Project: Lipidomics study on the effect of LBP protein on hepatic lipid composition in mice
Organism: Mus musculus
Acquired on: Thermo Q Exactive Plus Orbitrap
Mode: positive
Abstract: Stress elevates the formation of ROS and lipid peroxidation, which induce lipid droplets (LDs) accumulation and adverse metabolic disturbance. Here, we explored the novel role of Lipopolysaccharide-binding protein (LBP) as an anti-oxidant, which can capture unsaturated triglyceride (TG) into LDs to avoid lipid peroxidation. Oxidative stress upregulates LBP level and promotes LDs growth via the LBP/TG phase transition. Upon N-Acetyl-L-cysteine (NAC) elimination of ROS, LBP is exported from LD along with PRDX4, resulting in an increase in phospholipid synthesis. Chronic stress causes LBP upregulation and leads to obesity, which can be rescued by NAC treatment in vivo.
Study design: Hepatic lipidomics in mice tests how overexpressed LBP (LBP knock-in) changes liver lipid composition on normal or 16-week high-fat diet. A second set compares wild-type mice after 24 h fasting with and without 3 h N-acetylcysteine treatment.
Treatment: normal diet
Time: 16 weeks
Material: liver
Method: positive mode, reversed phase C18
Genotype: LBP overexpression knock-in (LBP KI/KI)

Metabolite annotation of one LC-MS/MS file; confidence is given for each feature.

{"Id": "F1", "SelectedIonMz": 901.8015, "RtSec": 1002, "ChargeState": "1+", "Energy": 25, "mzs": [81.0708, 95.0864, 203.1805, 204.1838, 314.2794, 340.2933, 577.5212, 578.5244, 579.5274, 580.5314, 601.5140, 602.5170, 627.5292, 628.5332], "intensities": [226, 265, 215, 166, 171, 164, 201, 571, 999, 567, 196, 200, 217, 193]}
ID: Composition C56H105N2O6+; not identified further. This ion alone may not settle the call. Confidence 0.97.
Fragment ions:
- 81.0708 = C6H9+
- 95.0864 = C7H11+
- 203.1805 = C15H23+
- 577.5212 = C32H69N2O6+
- 601.5140 = C38H67NO4+•
- 627.5292 = C40H69NO4+•
- 628.5332 = C40H70NO4+

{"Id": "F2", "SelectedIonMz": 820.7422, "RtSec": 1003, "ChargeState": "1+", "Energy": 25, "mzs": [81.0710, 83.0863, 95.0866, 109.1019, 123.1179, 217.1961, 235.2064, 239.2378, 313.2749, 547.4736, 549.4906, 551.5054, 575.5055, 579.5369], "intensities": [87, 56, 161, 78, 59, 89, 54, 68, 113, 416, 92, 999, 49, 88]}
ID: [M+NH4]+ of TG 48:2, C51H94O6 (rule-based lipid annotation).
Fragment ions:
- 81.0710 = C6H9+
- 83.0863 = C6H11+
- 95.0866 = C7H11+
- 109.1019 = C8H13+
- 123.1179 = C9H15+
- 217.1961 = C16H25+
- 549.4906 = C35H65O4+

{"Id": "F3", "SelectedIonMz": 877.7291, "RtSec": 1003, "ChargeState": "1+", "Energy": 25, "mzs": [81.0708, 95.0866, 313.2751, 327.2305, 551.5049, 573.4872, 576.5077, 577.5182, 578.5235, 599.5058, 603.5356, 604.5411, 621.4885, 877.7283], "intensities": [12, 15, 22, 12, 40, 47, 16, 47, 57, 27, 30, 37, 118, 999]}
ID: Likely formula C55H98O6 ([M+Na]+, ion C55H98NaO6+). Confidence 0.95.
Fragment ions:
- 81.0708 = C6H9+
- 95.0866 = C7H11+
- 551.5049 = C33H68NaO4+
- 599.5058 = C37H68NaO4+
- 603.5356 = C37H72NaO4+
- 621.4885 = C39H66NaO4+
- 877.7283 = precursor

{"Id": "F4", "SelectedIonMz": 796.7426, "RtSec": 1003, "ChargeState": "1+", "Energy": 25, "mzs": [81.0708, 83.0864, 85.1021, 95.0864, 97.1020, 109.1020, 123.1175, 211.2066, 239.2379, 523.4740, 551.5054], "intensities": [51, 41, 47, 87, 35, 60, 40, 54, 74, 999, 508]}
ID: [M+NH4]+ of TG 46:0, C49H94O6 (rule-based lipid annotation). Sum composition; the individual chains are not resolved.
Fragment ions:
- 81.0708 = C6H9+
- 83.0864 = C6H11+
- 85.1021 = C6H13+
- 95.0864 = C7H11+
- 109.1020 = C8H13+
- 211.2066 = C14H27O+

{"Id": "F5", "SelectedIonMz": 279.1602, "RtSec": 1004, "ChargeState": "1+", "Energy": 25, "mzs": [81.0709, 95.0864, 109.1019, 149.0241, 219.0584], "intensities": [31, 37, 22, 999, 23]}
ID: Composition C16H23O4+; not identified further. Class: Benzene and substituted derivatives. Confidence 1.00.
Fragment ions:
- 149.0241 = C8H5O3+

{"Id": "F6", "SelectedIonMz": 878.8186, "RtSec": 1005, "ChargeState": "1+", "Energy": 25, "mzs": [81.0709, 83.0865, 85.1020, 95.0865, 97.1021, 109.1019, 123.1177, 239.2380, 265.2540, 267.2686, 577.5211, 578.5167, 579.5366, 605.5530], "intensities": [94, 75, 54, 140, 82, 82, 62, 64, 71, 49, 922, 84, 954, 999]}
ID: Lipid: TG 52:1 (C55H104O6, [M+NH4]+).
Fragment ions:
- 81.0709 = C6H9+
- 83.0865 = C6H11+
- 85.1020 = C6H13+
- 95.0865 = C7H11+
- 97.1021 = C7H13+
- 109.1019 = C8H13+
- 123.1177 = C9H15+
- 265.2540 = C18H33O+

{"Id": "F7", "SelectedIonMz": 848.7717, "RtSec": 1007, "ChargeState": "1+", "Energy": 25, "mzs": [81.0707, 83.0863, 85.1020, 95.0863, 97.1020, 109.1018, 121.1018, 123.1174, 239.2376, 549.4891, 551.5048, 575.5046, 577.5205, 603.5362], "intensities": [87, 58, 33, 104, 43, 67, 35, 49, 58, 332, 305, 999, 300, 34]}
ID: Level 3: TG 50:2 | C53H98O6 | [M+NH4]+. Sum composition; the individual chains are not resolved.
Fragment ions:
- 81.0707 = C6H9+
- 83.0863 = C6H11+
- 95.0863 = C7H11+
- 97.1020 = C7H13+
- 109.1018 = C8H13+
- 123.1174 = C9H15+

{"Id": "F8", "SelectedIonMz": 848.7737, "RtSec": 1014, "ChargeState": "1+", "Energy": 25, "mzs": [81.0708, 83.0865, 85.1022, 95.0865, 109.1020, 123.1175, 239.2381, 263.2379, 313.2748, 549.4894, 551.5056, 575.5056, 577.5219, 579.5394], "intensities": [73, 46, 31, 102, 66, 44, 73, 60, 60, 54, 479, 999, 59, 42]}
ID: [M+NH4]+ of TG 50:2, C53H98O6 (rule-based lipid annotation). Only the total of carbons and double bonds is known.
Fragment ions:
- 81.0708 = C6H9+
- 83.0865 = C6H11+
- 95.0865 = C7H11+
- 109.1020 = C8H13+
- 123.1175 = C9H15+
- 239.2381 = C16H31O+
- 577.5219 = C37H69O4+
- 579.5394 = C37H71O4+

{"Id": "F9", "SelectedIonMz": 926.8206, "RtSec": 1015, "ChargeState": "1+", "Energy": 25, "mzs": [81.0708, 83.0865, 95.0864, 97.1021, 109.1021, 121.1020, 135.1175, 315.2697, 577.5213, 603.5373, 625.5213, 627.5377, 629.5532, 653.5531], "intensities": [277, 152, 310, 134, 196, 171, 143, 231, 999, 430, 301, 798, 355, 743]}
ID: Level 3: TG 56:5 | C59H104O6 | [M+NH4]+.
Fragment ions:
- 81.0708 = C6H9+
- 83.0865 = C6H11+
- 95.0864 = C7H11+
- 97.1021 = C7H13+
- 109.1021 = C8H13+
- 121.1020 = C9H13+
- 135.1175 = C10H15+
- 627.5377 = C41H71O4+

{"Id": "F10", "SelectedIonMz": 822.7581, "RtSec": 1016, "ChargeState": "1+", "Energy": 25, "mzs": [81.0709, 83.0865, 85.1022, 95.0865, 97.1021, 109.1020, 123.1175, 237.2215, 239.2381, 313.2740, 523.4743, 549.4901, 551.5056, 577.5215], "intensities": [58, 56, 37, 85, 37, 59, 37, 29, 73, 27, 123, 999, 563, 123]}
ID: triacylglycerol; TG 48:1; C51H96O6; [M+NH4]+. Sum composition; the individual chains are not resolved.
Fragment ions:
- 81.0709 = C6H9+
- 83.0865 = C6H11+
- 95.0865 = C7H11+
- 109.1020 = C8H13+
- 239.2381 = C16H31O+

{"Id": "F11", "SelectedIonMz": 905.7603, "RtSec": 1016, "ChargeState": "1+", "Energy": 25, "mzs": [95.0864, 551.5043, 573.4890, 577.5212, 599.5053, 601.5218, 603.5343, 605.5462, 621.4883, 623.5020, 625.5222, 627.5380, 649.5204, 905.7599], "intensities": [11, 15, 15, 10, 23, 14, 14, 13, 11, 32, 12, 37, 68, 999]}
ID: Likely formula C57H102O6 ([M+Na]+, ion C57H102NaO6+). Confidence 0.93.
Fragment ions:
- 95.0864 = C7H11+
- 551.5043 = C33H68NaO4+
- 573.4890 = C35H66NaO4+
- 577.5212 = C35H70NaO4+
- 599.5053 = C37H68NaO4+
- 601.5218 = C37H70NaO4+
- 621.4883 = C39H66NaO4+
- 649.5204 = C41H70NaO4+
- 905.7599 = precursor

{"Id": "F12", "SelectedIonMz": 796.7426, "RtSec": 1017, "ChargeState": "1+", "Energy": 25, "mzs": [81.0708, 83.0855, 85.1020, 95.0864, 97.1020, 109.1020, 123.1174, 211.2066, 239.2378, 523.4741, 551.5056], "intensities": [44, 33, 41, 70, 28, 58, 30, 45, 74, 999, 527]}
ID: Lipid: TG 46:0 (C49H94O6, [M+NH4]+). Only the total of carbons and double bonds is known.
Fragment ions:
- 81.0708 = C6H9+
- 85.1020 = C6H13+
- 95.0864 = C7H11+
- 109.1020 = C8H13+
- 211.2066 = C14H27O+

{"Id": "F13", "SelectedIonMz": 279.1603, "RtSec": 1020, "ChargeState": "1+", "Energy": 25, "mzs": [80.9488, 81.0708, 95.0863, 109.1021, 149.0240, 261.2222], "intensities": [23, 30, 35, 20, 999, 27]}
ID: Composition C16H23O4+; not identified further. Confidence 1.00.
Fragment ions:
- 149.0240 = C8H5O3+

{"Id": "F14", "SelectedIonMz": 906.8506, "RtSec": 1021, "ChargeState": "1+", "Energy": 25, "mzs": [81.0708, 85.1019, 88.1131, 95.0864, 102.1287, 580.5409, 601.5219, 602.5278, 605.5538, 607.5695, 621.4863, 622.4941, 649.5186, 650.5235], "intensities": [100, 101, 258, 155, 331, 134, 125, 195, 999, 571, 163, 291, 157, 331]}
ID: Composition C57H112NO6+; not identified further. Confidence 0.95.
Fragment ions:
- 81.0708 = C6H9+
- 85.1019 = C6H13+
- 95.0864 = C7H11+
- 605.5538 = C39H73O4+
- 607.5695 = C39H75O4+

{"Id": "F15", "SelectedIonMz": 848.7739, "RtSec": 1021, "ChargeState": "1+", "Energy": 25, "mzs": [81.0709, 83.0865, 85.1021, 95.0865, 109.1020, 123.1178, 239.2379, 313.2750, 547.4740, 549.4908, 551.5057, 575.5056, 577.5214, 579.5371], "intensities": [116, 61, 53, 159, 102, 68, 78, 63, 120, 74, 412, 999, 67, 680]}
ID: triacylglycerol; TG 50:2; C53H98O6; [M+NH4]+. Only the total of carbons and double bonds is known.
Fragment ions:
- 81.0709 = C6H9+
- 83.0865 = C6H11+
- 85.1021 = C6H13+
- 95.0865 = C7H11+
- 109.1020 = C8H13+
- 123.1178 = C9H15+
- 549.4908 = C35H65O4+

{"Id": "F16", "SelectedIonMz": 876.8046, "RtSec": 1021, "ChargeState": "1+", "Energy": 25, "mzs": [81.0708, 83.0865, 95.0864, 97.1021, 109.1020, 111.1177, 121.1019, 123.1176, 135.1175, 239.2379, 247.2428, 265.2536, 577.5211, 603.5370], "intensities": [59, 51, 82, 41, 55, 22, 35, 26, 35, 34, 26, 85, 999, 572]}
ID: triacylglycerol; TG 52:2; C55H102O6; [M+NH4]+.
Fragment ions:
- 81.0708 = C6H9+
- 83.0865 = C6H11+
- 95.0864 = C7H11+
- 97.1021 = C7H13+
- 109.1020 = C8H13+

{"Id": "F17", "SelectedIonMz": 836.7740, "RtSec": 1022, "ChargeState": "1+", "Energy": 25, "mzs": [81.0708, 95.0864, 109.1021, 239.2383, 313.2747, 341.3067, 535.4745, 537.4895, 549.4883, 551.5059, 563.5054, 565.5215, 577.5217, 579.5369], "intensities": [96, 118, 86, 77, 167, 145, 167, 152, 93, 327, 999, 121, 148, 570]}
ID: Level 3: TG 49:1 | C52H98O6 | [M+NH4]+. Only the total of carbons and double bonds is known.
Fragment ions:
- 81.0708 = C6H9+
- 95.0864 = C7H11+
- 109.1021 = C8H13+
- 239.2383 = C16H31O+
- 341.3067 = C21H41O3+

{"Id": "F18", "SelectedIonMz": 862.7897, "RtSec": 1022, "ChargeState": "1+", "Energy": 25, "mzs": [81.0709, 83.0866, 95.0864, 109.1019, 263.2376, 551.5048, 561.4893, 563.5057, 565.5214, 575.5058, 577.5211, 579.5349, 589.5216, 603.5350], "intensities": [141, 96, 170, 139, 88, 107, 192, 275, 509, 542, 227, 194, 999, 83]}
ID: [M+NH4]+ of TG 51:2, C54H100O6 (rule-based lipid annotation).
Fragment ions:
- 81.0709 = C6H9+
- 83.0866 = C6H11+
- 95.0864 = C7H11+
- 109.1019 = C8H13+

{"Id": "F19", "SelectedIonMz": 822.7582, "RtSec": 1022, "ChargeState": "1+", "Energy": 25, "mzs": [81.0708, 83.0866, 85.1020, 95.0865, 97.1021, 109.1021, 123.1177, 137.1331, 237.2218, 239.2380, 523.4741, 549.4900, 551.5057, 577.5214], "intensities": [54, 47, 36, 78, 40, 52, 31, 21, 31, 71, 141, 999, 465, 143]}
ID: triacylglycerol; TG 48:1; C51H96O6; [M+NH4]+. Sum composition; the individual chains are not resolved.
Fragment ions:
- 81.0708 = C6H9+
- 83.0866 = C6H11+
- 95.0865 = C7H11+
- 97.1021 = C7H13+
- 109.1021 = C8H13+

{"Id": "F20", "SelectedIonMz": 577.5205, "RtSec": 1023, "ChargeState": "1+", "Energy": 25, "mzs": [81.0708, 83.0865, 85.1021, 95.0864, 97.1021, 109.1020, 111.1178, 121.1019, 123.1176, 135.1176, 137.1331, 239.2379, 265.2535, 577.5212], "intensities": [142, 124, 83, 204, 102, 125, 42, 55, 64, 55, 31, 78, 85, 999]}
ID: Composition C37H69O4+; not identified further. Confidence 1.00. Co-elutes with F16, which gives this ion as a fragment: possibly formed in the source.
Fragment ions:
- 81.0708 = C6H9+
- 83.0865 = C6H11+
- 85.1021 = C6H13+
- 95.0864 = C7H11+
- 97.1021 = C7H13+
- 109.1020 = C8H13+
- 111.1178 = C8H15+
- 121.1019 = C9H13+
- 123.1176 = C9H15+
- 135.1176 = C10H15+
- 137.1331 = C10H17+
- 577.5212 = precursor

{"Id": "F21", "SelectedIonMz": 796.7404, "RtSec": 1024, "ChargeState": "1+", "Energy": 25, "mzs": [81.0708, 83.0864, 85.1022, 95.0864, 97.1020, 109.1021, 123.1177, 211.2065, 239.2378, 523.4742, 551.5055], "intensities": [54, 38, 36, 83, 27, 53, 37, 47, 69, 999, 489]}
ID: Lipid: TG 46:0 (C49H94O6, [M+NH4]+).
Fragment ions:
- 81.0708 = C6H9+
- 95.0864 = C7H11+
- 109.1021 = C8H13+
- 211.2065 = C14H27O+

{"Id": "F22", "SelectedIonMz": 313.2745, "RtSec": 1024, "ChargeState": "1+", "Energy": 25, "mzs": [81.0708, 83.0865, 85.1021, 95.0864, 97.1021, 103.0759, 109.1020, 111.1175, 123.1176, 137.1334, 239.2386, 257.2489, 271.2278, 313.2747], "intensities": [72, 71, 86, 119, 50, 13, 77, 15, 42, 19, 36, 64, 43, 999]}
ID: Composition C19H37O3+; not identified further. May be an in-source fragment. Confidence 1.00.
Fragment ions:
- 81.0708 = C6H9+
- 83.0865 = C6H11+
- 85.1021 = C6H13+
- 95.0864 = C7H11+
- 97.1021 = C7H13+
- 103.0759 = C5H11O2+
- 109.1020 = C8H13+
- 111.1175 = C8H15+
- 123.1176 = C9H15+
- 137.1334 = C10H17+
- 239.2386 = C16H31O+
- 257.2489 = C16H33O2+
- 313.2747 = precursor

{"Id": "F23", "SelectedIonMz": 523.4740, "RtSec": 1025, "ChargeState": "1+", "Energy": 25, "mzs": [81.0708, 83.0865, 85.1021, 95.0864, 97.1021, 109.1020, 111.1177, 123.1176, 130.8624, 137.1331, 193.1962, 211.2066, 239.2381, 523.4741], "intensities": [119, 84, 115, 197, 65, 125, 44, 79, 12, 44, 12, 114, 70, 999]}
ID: Best ion formula, uncertain: C33H63O4+. Confidence 0.66.
Fragment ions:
- 81.0708 = C6H9+
- 83.0865 = C6H11+
- 85.1021 = C6H13+
- 95.0864 = C7H11+
- 97.1021 = C7H13+
- 109.1020 = C8H13+
- 111.1177 = C8H15+
- 123.1176 = C9H15+
- 137.1331 = C10H17+
- 193.1962 = C14H25+
- 211.2066 = C14H27O+
- 239.2381 = C16H31O+
- 523.4741 = precursor

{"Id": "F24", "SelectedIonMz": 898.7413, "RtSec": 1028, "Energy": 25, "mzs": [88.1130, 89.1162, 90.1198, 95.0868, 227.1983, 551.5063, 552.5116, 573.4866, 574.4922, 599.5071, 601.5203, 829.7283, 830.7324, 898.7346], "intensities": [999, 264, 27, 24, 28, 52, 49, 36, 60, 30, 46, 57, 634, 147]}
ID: No confident match or formula.

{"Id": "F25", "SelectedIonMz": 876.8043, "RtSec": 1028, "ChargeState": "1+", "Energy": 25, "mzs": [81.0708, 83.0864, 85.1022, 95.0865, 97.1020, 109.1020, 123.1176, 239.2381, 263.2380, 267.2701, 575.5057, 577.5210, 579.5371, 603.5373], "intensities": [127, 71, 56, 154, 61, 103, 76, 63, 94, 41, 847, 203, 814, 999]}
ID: Lipid: TG 52:2 (C55H102O6, [M+NH4]+).
Fragment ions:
- 81.0708 = C6H9+
- 83.0864 = C6H11+
- 85.1022 = C6H13+
- 95.0865 = C7H11+
- 97.1020 = C7H13+
- 109.1020 = C8H13+
- 123.1176 = C9H15+
- 239.2381 = C16H31O+
- 267.2701 = C18H35O+

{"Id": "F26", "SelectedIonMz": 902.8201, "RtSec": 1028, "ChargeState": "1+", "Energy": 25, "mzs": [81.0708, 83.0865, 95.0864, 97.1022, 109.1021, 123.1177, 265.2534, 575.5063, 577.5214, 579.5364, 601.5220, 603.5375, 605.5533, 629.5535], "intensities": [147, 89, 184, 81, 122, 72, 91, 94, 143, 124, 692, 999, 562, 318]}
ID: Level 3: TG 54:3 | C57H104O6 | [M+NH4]+.
Fragment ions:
- 81.0708 = C6H9+
- 83.0865 = C6H11+
- 95.0864 = C7H11+
- 97.1022 = C7H13+
- 109.1021 = C8H13+
- 123.1177 = C9H15+
- 575.5063 = C37H67O4+
- 601.5220 = C39H69O4+
- 603.5375 = C39H71O4+
- 605.5533 = C39H73O4+
- 629.5535 = C41H73O4+

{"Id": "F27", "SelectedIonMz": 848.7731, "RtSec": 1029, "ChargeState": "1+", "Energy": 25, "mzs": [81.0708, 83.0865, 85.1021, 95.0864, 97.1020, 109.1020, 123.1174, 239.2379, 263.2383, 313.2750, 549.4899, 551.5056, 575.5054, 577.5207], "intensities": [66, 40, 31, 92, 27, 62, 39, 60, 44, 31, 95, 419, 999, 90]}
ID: Level 3: TG 50:2 | C53H98O6 | [M+NH4]+. Only the total of carbons and double bonds is known.
Fragment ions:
- 81.0708 = C6H9+
- 83.0865 = C6H11+
- 95.0864 = C7H11+
- 109.1020 = C8H13+
- 263.2383 = C18H31O+

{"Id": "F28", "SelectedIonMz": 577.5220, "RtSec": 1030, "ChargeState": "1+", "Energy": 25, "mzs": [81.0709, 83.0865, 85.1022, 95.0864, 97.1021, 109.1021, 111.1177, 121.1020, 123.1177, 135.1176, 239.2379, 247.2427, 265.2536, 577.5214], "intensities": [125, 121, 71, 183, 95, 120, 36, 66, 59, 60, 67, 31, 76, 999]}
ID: Composition C37H69O4+; not identified further. Confidence 1.00.
Fragment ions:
- 81.0709 = C6H9+
- 83.0865 = C6H11+
- 85.1022 = C6H13+
- 95.0864 = C7H11+
- 97.1021 = C7H13+
- 109.1021 = C8H13+
- 111.1177 = C8H15+
- 121.1020 = C9H13+
- 123.1177 = C9H15+
- 135.1176 = C10H15+
- 577.5214 = precursor

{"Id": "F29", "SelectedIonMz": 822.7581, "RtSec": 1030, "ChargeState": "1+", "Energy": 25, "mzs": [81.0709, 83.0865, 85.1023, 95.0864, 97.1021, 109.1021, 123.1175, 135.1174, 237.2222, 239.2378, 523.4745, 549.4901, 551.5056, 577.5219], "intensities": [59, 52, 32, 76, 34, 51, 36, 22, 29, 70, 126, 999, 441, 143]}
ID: Level 3: TG 48:1 | C51H96O6 | [M+NH4]+. Only the total of carbons and double bonds is known.
Fragment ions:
- 81.0709 = C6H9+
- 83.0865 = C6H11+
- 95.0864 = C7H11+
- 109.1021 = C8H13+
- 577.5219 = C37H69O4+

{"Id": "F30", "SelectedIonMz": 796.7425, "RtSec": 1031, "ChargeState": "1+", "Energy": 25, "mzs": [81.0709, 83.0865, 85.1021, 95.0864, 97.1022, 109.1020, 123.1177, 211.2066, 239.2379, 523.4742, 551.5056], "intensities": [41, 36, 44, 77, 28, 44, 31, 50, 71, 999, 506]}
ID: [M+NH4]+ of TG 46:0, C49H94O6 (rule-based lipid annotation).
Fragment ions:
- 81.0709 = C6H9+
- 85.1021 = C6H13+
- 95.0864 = C7H11+
- 109.1020 = C8H13+
- 211.2066 = C14H27O+

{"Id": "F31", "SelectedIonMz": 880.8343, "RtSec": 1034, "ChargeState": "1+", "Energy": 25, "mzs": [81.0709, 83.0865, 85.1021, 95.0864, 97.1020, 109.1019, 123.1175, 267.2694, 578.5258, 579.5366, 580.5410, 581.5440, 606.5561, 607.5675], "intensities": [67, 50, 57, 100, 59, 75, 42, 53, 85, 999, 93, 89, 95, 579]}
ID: Level 3: TG 52:0 | C55H106O6 | [M+NH4]+. Only the total of carbons and double bonds is known.
Fragment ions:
- 81.0709 = C6H9+
- 83.0865 = C6H11+
- 85.1021 = C6H13+
- 95.0864 = C7H11+
- 97.1020 = C7H13+
- 109.1019 = C8H13+
- 123.1175 = C9H15+

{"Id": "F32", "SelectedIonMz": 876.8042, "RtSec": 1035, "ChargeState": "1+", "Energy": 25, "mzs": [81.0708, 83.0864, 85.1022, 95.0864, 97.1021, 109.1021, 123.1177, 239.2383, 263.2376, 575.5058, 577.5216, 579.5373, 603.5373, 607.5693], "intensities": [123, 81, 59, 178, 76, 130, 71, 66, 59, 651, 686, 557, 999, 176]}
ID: Lipid: TG 52:2 (C55H102O6, [M+NH4]+).
Fragment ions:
- 81.0708 = C6H9+
- 83.0864 = C6H11+
- 85.1022 = C6H13+
- 95.0864 = C7H11+
- 97.1021 = C7H13+
- 109.1021 = C8H13+
- 123.1177 = C9H15+
- 239.2383 = C16H31O+
- 607.5693 = C39H75O4+

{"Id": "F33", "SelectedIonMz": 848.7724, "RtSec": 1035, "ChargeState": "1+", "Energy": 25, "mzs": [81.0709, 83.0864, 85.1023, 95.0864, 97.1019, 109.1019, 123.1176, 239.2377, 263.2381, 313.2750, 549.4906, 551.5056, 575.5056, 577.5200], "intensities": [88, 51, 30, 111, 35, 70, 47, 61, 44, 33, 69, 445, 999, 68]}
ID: Level 3: TG 50:2 | C53H98O6 | [M+NH4]+. Only the total of carbons and double bonds is known.
Fragment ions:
- 81.0709 = C6H9+
- 83.0864 = C6H11+
- 95.0864 = C7H11+
- 109.1019 = C8H13+
- 123.1176 = C9H15+
- 549.4906 = C35H65O4+
